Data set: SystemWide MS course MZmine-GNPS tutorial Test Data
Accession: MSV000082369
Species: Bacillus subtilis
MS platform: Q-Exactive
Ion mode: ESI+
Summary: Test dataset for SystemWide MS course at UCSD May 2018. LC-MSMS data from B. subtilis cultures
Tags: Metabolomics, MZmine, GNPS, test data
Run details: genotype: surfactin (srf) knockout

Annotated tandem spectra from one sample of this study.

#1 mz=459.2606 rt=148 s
86.097; 3.2
98.060; 17.0 [C5H8NO+]
120.081; 3.1
126.055; 16.1 [C6H8NO2+]
169.134; 81.8 [C9H17N2O+]
195.113; 4.9 [C10H15N2O2+]
197.128; 72.9 [C10H17N2O2+]
263.139; 100.0 [C14H19N2O3+]
360.192; 98.2 [C19H26N3O4+ (loss of C5H9NO)]
459.264; 15.8 [C24H35N4O5+ (precursor)]
What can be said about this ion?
C24H35N4O5+; most likely C24H34N4O5 as [M+H]+. No structure assigned.
Candidates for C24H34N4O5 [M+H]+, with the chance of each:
- CC(C)C(N)C(=O)N1CCCC1C(=O)N1CCCC1C(=O)NC(Cc1ccccc1)C(=O)O (in silico), p=0.21
- something else, p=0.79

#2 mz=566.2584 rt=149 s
84.081; 1.6 [C5H10N+]
86.097; 2.3 [C5H12N+]
110.071; 1.0
120.081; 3.2 [C8H10N+]
129.102; 2.0 [C6H13N2O+]
138.053; 2.9 [C5H9NNaO2+]
235.107; 3.2 [C12H15N2O3+]
244.095; 5.9 [C12H15NNaO3+]
318.142; 1.2
323.136; 1.3
341.148; 15.0 [C17H22N2NaO4+]
363.165; 1.8
392.195; 4.5 [C21H27N3NaO3+]
420.193; 1.7 [C24H26N3O4+]
437.216; 1.1
438.200; 29.3
521.237; 27.5 [C26H34N4NaO6+ (loss of CH3NO)]
522.268; 0.9
549.232; 9.4 [C27H34N4NaO7+ (loss of NH3)]
566.259; 100.0 [C27H37N5NaO7+ (precursor)]
What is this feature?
C27H37N5NaO7+; most likely C27H37N5O7 as [M+Na]+. No structure assigned. Likely class: Polypeptides.

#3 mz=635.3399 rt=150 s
84.045; 4.4 [C4H6NO+]
86.097; 25.6 [C5H12N+]
98.060; 3.4
101.071; 7.5 [C4H9N2O+]
126.055; 5.7 [C6H8NO2+]
129.102; 3.3
168.077; 3.1
183.150; 8.0 [C10H19N2O+]
195.113; 3.9
199.108; 4.9 [C9H15N2O3+]
211.145; 8.4 [C11H19N2O2+]
217.119; 54.9 [C9H17N2O4+]
229.155; 3.4
294.180; 3.4
296.160; 10.1 [C14H22N3O4+]
314.171; 100.0 [C14H24N3O5+]
391.235; 5.2
419.232; 4.6
427.255; 7.1 [C20H35N4O6+]
617.331; 6.0 [C30H45N6O8+ (loss of H2O)]
What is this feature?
C30H47N6O9+; most likely C30H46N6O9 as [M+H]+. No structure assigned. Likely class: Polypeptides.
Candidates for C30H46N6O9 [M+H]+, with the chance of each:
- CC(C)CC(NC(=O)C1CCCN1C(=O)C1CCC(=O)N1)C(=O)N1CCCC1C(=O)N1CCCC1C(=O)NC(C(=O)O)C(C)O (in silico), p=0.13
- CCC(C)C(NC(=O)C1CCCN1C(=O)C1CCC(=O)N1)C(=O)N1CCCC1C(=O)N1CCCC1C(=O)NC(C(=O)O)C(C)O (in silico), p=0.03
- something else, p=0.84

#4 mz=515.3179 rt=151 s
84.081; 4.9 [C5H10N+]
86.097; 100.0 [C5H12N+]
87.055; 3.4
101.071; 12.4 [C4H9N2O+]
110.071; 8.1 [C5H8N3+]
120.081; 7.7 [C8H10N+]
129.102; 20.3 [C6H13N2O+]
132.102; 9.9 [C6H14NO2+]
143.118; 16.7 [C7H15N2O+]
156.077; 15.4 [C6H10N3O2+]
157.097; 5.0 [C7H13N2O2+]
171.113; 13.6 [C8H15N2O2+]
189.124; 14.5 [C8H17N2O3+]
200.139; 10.8 [C9H18N3O2+]
228.135; 12.8 [C10H18N3O3+]
246.145; 8.6 [C10H20N3O4+]
270.180; 8.3 [C13H24N3O3+]
299.170; 4.0
303.146; 5.1
327.202; 8.5 [C15H27N4O4+]
359.231; 16.1
Identity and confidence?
C23H43N6O7+; most likely C23H42N6O7 as [M+H]+. No structure assigned.

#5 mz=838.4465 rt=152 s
86.096; 3.1
120.081; 5.5 [C8H10N+]
127.087; 8.9 [C6H11N2O+]
133.060; 3.8
138.128; 4.2 [C9H16N+]
155.082; 85.7 [C7H11N2O2+]
183.076; 5.0 [C8H11N2O3+]
183.149; 100.0 [C10H19N2O+]
211.144; 7.9 [C11H19N2O2+]
213.087; 8.7 [C9H13N2O4+]
217.134; 27.4 [C13H17N2O+]
224.140; 3.3
230.114; 64.8 [C9H16N3O4+]
240.171; 19.9 [C12H22N3O2+]
245.128; 16.7 [C14H17N2O2+]
250.155; 3.1
252.134; 43.3 [C12H18N3O3+]
268.166; 3.5
337.223; 95.0
365.219; 50.7
399.201; 3.8
434.278; 4.4
440.251; 3.2
461.273; 7.1
462.271; 3.0
484.292; 3.5
577.299; 8.7
581.344; 5.2
594.325; 68.2
609.339; 21.7
838.446; 37.0 [C41H60N9O10+ (precursor)]
What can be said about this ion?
C41H60N9O10+; most likely C41H59N9O10 as [M+H]+. No structure assigned.
Candidates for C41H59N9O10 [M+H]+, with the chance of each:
- CCC(C)C(NC(=O)C1CCCN1C(=O)CNC(=O)C1CCCN1C(=O)C(Cc1ccccc1)NC(=O)C1CCCN1)C(=O)N1CCCC1C(=O)NC(CC(N)=O)C(=O)O, p=0.45
- CC(C)CC(NC(=O)C1CCCN1C(=O)CNC(=O)C1CCCN1C(=O)C(Cc1ccccc1)NC(=O)C1CCCN1)C(=O)N1CCCC1C(=O)NC(CC(N)=O)C(=O)O (in silico), p=0.04
- something else, p=0.51

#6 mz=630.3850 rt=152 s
84.044; 3.8
86.097; 100.0 [C5H12N+]
101.071; 3.2
130.050; 15.9 [C5H8NO3+]
143.118; 49.3 [C7H15N2O+]
147.076; 61.2 [C5H11N2O3+]
171.113; 43.9 [C8H15N2O2+]
173.128; 23.4 [C8H17N2O2+]
199.181; 7.1 [C11H23N2O+]
201.123; 20.5 [C9H17N2O3+]
211.181; 9.4 [C12H23N2O+]
213.123; 5.7 [C10H17N2O3+]
239.176; 10.6 [C13H23N2O2+]
240.134; 70.4 [C11H18N3O3+]
243.133; 3.7
258.145; 46.1 [C11H20N3O4+]
260.160; 44.7 [C11H22N3O4+]
269.186; 5.3 [C14H25N2O3+]
308.196; 14.5 [C16H26N3O3+]
314.207; 6.7 [C15H28N3O4+]
325.223; 17.5
326.208; 6.9
343.234; 11.9 [C16H31N4O4+]
353.219; 70.5 [C17H29N4O4+]
371.229; 46.4
421.281; 3.5
438.311; 4.2
439.291; 4.4
456.318; 19.0
460.276; 4.6 [C20H38N5O7+]
466.301; 8.2
484.313; 28.2 [C23H42N5O6+]
630.383; 6.5 [C28H52N7O9+ (precursor)]
What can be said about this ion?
C28H52N7O9+; most likely C28H51N7O9 as [M+H]+. No structure assigned.

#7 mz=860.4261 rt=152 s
84.081; 1.5 [C5H10N+]
86.097; 1.9 [C5H12N+]
133.950; 1.2
195.828; 1.4
320.785; 1.3
359.205; 2.1
373.218; 1.8
393.191; 2.3
483.256; 3.2
527.295; 5.9
603.326; 21.2
616.305; 1.5
664.366; 1.5
745.396; 2.1
746.390; 12.1 [C39H52N7O8+]
771.418; 20.1
807.943; 1.8
816.429; 2.4
843.402; 29.8 [C41H56N8NaO10+ (loss of NH3)]
860.428; 100.0 [C41H59N9NaO10+ (precursor)]
Best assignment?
C41H59N9NaO10+; most likely C41H59N9O10 as [M+Na]+. No structure assigned.
Candidates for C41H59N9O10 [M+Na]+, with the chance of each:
- CCC(C)C(NC(=O)C1CCCN1C(=O)CNC(=O)C1CCCN1C(=O)C(Cc1ccccc1)NC(=O)C1CCCN1)C(=O)N1CCCC1C(=O)NC(CC(N)=O)C(=O)O, p=0.22
- CC(C)CC(NC(=O)C1CCCN1C(=O)CNC(=O)C1CCCN1C(=O)C(Cc1ccccc1)NC(=O)C1CCCN1)C(=O)N1CCCC1C(=O)NC(CC(N)=O)C(=O)O (in silico), p=0.09
- something else, p=0.69

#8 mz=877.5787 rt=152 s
86.096; 35.7 [C5H12N+]
96.010; 4.1
107.847; 4.3
116.071; 5.7 [C5H10NO2+]
183.150; 36.3 [C10H19N2O+]
211.144; 60.6 [C11H19N2O2+]
229.155; 21.4 [C11H21N2O3+]
324.227; 30.2 [C17H30N3O3+]
330.204; 4.7
439.292; 100.0
Which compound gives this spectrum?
The ion is C44H77N8O10+.

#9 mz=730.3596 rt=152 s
84.081; 24.6 [C5H10N+]
101.107; 6.0 [C5H13N2+]
129.102; 34.5 [C6H13N2O+]
130.086; 11.6 [C6H12NO2+]
147.113; 28.5 [C6H15N2O2+]
167.082; 9.8 [C8H11N2O2+]
209.129; 5.0 [C11H17N2O2+]
217.134; 45.2 [C13H17N2O+]
226.155; 26.4 [C11H20N3O2+]
227.139; 2.9
244.166; 81.4 [C11H22N3O3+]
245.129; 5.5 [C14H17N2O2+]
257.095; 6.0
340.133; 13.8
459.204; 2.9
488.287; 9.4
730.359; 100.0 [C35H52N7O8S+ (precursor)]
Best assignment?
C35H52N7O8S+; most likely C35H51N7O8S as [M+H]+. No structure assigned.

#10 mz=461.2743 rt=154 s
86.097; 1.3 [C5H12N+]
110.071; 1.3 [C5H8N3+]
138.053; 4.2 [C5H9NNaO2+]
154.084; 4.8 [C6H13NNaO2+]
233.126; 3.6 [C11H18N2NaO2+]
251.136; 16.6
318.215; 6.5 [C16H29N3NaO2+]
328.200; 1.1
346.211; 2.2 [C17H29N3NaO3+]
348.190; 9.4 [C16H27N3NaO4+]
362.205; 1.2
364.221; 31.0 [C17H31N3NaO4+ (loss of C5H7NO)]
433.279; 1.0
461.274; 100.0 [C22H38N4NaO5+ (precursor)]
Which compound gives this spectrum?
C22H38N4NaO5+; most likely C22H38N4O5 as [M+Na]+. No structure assigned.
Candidates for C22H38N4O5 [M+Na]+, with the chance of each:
- CC(C)CC(N)C(=O)N1CCCC1C(=O)NC(CC(C)C)C(=O)N1CCCC1C(=O)O (in silico), p=0.07
- CCC(C)C(NC(=O)C1CCCN1C(=O)C(N)CC(C)C)C(=O)N1CCCC1C(=O)O (in silico), p=0.05
- CCC(C)C(N)C(=O)N1CCCC1C(=O)NC(CC(C)C)C(=O)N1CCCC1C(=O)O (in silico), p=0.03
- something else, p=0.85

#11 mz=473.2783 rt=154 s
86.097; 89.8 [C5H12N+]
98.060; 21.0 [C5H8NO+]
120.081; 9.8 [C8H10N+]
126.055; 18.8 [C6H8NO2+]
132.102; 4.2 [C6H14NO2+]
166.086; 3.2
183.149; 57.1 [C10H19N2O+]
185.164; 3.7
195.114; 5.6 [C10H15N2O2+]
199.181; 22.9 [C11H23N2O+]
201.123; 4.7 [C9H17N2O3+]
211.144; 49.4 [C11H19N2O2+]
217.134; 8.4 [C13H17N2O+]
227.175; 5.6 [C12H23N2O2+]
229.119; 4.7 [C10H17N2O4+]
229.155; 10.0 [C11H21N2O3+]
243.133; 5.6 [C11H19N2O4+]
245.129; 6.5 [C14H17N2O2+]
247.128; 5.4 [C10H19N2O5+]
263.139; 92.3 [C14H19N2O3+]
326.206; 4.9 [C16H28N3O4+]
342.201; 3.6
360.192; 100.0 [C19H26N3O4+]
473.279; 12.3 [C25H37N4O5+ (precursor)]
What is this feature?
C25H37N4O5+; most likely C25H36N4O5 as [M+H]+. No structure assigned. Likely class: Polypeptides.
Candidates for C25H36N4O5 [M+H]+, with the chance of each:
- CCC(C)C(N)C(=O)N1CCCC1C(=O)N1CCCC1C(=O)NC(Cc1ccccc1)C(=O)O (in silico), p=0.10
- CC(C)CC(N)C(=O)N1CCCC1C(=O)N1CCCC1C(=O)NC(Cc1ccccc1)C(=O)O (in silico), p=0.08
- something else, p=0.82

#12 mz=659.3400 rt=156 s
120.081; 44.3 [C8H10N+]
141.102; 53.1 [C7H13N2O+]
169.097; 49.6 [C8H13N2O2+]
183.113; 8.7 [C9H15N2O2+]
199.108; 54.0 [C9H15N2O3+]
217.134; 15.4 [C13H17N2O+]
227.103; 77.5 [C10H15N2O4+]
229.118; 29.5 [C10H17N2O4+]
245.132; 10.1 [C19H17+]
247.129; 7.8 [C10H19N2O5+]
298.155; 7.9 [C17H20N3O2+]
316.165; 9.9 [C17H22N3O3+]
326.171; 7.1 [C15H24N3O5+]
344.182; 100.0 [C15H26N3O6+]
374.171; 3.5
491.250; 18.6 [C24H35N4O7+]
659.340; 36.8 [C32H47N6O9+ (precursor)]
Which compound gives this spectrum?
C32H47N6O9+; most likely C32H46N6O9 as [M+H]+. No structure assigned.
Candidates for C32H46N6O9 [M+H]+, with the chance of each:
- CC(N)C(=O)N1CCCC1C(=O)NC(Cc1ccccc1)C(=O)N1CCCC1C(=O)NC(CCC(=O)O)C(=O)NC(C(=O)O)C(C)C (in silico), p=0.23
- something else, p=0.77

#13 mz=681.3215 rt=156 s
267.094; 3.0 [C7H15N4O7+]
310.152; 5.7
338.148; 2.7 [C17H21N3NaO3+]
356.159; 7.4 [C17H23N3NaO4+]
453.211; 18.3
536.248; 8.0
564.244; 4.7
582.254; 48.9
681.322; 100.0 [C32H46N6NaO9+ (precursor)]
Identity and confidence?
C32H46N6NaO9+; most likely C32H46N6O9 as [M+Na]+. No structure assigned.

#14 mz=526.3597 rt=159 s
84.081; 23.2 [C5H10N+]
86.097; 61.9 [C5H12N+]
110.072; 3.8
116.071; 13.3 [C5H10NO2+]
120.081; 11.4 [C8H10N+]
129.102; 100.0 [C6H13N2O+]
136.076; 5.2 [C8H10NO+]
137.079; 3.3
142.123; 8.7 [C8H16NO+]
173.129; 10.7 [C8H17N2O2+]
183.149; 33.5 [C10H19N2O+]
211.144; 26.5 [C11H19N2O2+]
215.139; 12.2 [C10H19N2O3+]
229.156; 3.9
242.186; 26.3 [C12H24N3O2+]
244.167; 3.6
283.201; 3.8
298.175; 9.5 [C14H24N3O4+]
326.207; 10.3 [C16H28N3O4+]
411.258; 3.8
526.357; 19.6 [C26H48N5O6+ (precursor)]
Best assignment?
C26H48N5O6+; most likely C26H47N5O6 as [M+H]+. No structure assigned.

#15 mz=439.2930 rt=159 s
86.097; 43.0 [C5H12N+]
98.060; 19.1 [C5H8NO+]
116.071; 5.2 [C5H10NO2+]
126.055; 16.2 [C6H8NO2+]
183.149; 70.0 [C10H19N2O+]
195.113; 4.5 [C10H15N2O2+]
211.144; 73.7 [C11H19N2O2+]
229.155; 95.9 [C11H21N2O3+]
324.228; 5.6 [C17H30N3O3+]
326.207; 100.0 [C16H28N3O4+]
439.293; 20.8 [C22H39N4O5+ (precursor)]
Identity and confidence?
C22H39N4O5+; most likely C22H38N4O5 as [M+H]+. No structure assigned. Likely class: Polypeptides.
Candidates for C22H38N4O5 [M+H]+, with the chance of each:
- CC(C)CC(N)C(=O)N1CCCC1C(=O)N1CCCC1C(=O)NC(CC(C)C)C(=O)O, p=0.09
- CCC(C)C(N)C(=O)N1CCCC1C(=O)N1CCCC1C(=O)NC(CC(C)C)C(=O)O (in silico), p=0.07
- CCC(C)C(NC(=O)C1CCCN1C(=O)C1CCCN1C(=O)C(N)CC(C)C)C(=O)O (in silico), p=0.04
- CCC(C)C(N)C(=O)N1CCCC1C(=O)N1CCCC1C(=O)NC(C(=O)O)C(C)CC (in silico), p=0.04
- something else, p=0.76

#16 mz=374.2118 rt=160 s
86.097; 10.6 [C5H12N+]
104.053; 32.6 [C4H10NS+]
146.118; 13.0 [C7H16NO2+]
181.097; 7.4 [C9H13N2O2+]
201.106; 14.9 [C9H17N2OS+]
213.123; 3.1
229.101; 10.7 [C10H17N2O2S+]
243.170; 100.0 [C12H23N2O3+]
326.207; 3.0
374.211; 17.5 [C17H32N3O4S+ (precursor)]
Annotation?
C17H32N3O4S+; most likely C17H31N3O4S as [M+H]+. No structure assigned. Likely class: Carboxylic acids and derivatives.
Candidates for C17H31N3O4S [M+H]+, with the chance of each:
- CCC(C)C(NC(=O)C1CCCN1C(=O)C(N)CCSC)C(=O)OC (in silico), p=0.05
- COC(=O)C(CC(C)C)NC(=O)C1CCCN1C(=O)C(N)CCSC (in silico), p=0.05
- something else, p=0.90

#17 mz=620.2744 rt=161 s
86.097; 3.1
102.055; 3.0
116.071; 30.8 [C5H10NO2+]
120.081; 12.3 [C8H10N+]
167.082; 11.5 [C8H11N2O2+]
185.092; 17.8 [C8H13N2O3+]
217.134; 100.0 [C13H17N2O+]
233.096; 15.6
243.080; 3.6
245.128; 77.1 [C14H17N2O2+]
261.090; 15.8
263.139; 12.4 [C14H19N2O3+]
340.133; 9.8
358.142; 3.4
360.192; 32.3
459.207; 4.1
505.209; 4.0
Identity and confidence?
C29H42N5O8S+; most likely C29H41N5O8S as [M+H]+. No structure assigned.
Candidates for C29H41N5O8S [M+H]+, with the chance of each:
- CSCCC(NC(=O)C(N)CCC(=O)O)C(=O)N1CCCC1C(=O)NC(Cc1ccccc1)C(=O)N1CCCC1C(=O)O (in silico), p=0.23
- something else, p=0.77

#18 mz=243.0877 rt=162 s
172.087; 15.6 [C10H10N3+ (loss of C2HNO2)]
174.102; 1.1
190.097; 0.7
195.092; 0.8
198.066; 2.0 [C11H8N3O+ (loss of CH3NO)]
200.082; 3.2 [C11H10N3O+ (loss of HNCO)]
216.077; 14.8 [C11H10N3O2+ (loss of HCN)]
218.093; 1.2
243.088; 100.0 [C12H11N4O2+ (precursor)]
Best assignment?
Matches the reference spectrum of lumichrome. Formula C12H10N4O2, ion [M+H]+, structure Cc1cc2nc3nc(O)nc(O)c3nc2cc1C.
